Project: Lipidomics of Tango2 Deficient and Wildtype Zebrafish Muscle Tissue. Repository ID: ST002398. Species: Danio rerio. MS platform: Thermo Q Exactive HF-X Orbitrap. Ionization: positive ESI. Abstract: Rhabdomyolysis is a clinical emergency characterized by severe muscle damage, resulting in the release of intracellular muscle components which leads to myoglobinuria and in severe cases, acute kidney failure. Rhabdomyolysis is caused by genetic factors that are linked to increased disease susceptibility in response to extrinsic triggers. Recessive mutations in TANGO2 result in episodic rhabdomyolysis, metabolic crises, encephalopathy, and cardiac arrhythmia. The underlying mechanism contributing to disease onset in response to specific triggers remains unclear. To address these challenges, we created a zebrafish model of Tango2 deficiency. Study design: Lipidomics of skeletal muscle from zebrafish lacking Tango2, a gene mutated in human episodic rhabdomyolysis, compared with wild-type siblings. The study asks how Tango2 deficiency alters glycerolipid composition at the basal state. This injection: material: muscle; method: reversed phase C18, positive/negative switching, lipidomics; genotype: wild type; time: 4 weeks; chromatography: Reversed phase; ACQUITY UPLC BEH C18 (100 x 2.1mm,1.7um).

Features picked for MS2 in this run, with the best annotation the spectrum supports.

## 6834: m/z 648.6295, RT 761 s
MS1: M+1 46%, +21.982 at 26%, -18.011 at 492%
60.0452,0.04|81.0706,0.04|121.1017,0.03|252.2689,0.18 "C17H34N+"|264.2690,1.00 "C18H34N+"|278.2845,0.03|282.2795,0.17 "C18H36NO+"|630.6192,0.05 "C42H80NO2+"|648.6319,0.08 "C42H82NO3+ (precursor)"
Assignment: Cer 18:1;O2/24:1, C42H81NO3, [M+H]+; ceramide by its class-specific fragments.

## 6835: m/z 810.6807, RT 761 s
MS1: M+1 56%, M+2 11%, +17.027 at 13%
67.0550,0.04 "C5H7+"|79.0549,0.03|81.0704,0.07 "C6H9+"|93.0705,0.06 "C7H9+"|95.0861,0.05 "C7H11+"|109.1017,0.03|121.1015,0.07 "C9H13+"|135.1169,0.04|184.0737,0.08|252.2691,0.17 "C17H34N+"|264.2689,1.00 "C18H34N+"|278.2846,0.03|282.2792,0.07|517.4266,0.03|630.6202,0.13 "C42H80NO2+"|632.6329,0.04
Assignment: hexosylceramide; HexCer 18:1;O2/24:1; C48H91NO8; [M+H]+.

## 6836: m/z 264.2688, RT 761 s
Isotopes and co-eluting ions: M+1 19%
82.0659,0.04 "C5H8N+"|96.0813,0.01 "C6H10N+"|217.9301,0.01|264.2689,1.00 "C18H34N+ (precursor)"
Assignment: The ion is C18H34N+. Possibly formed in the source.
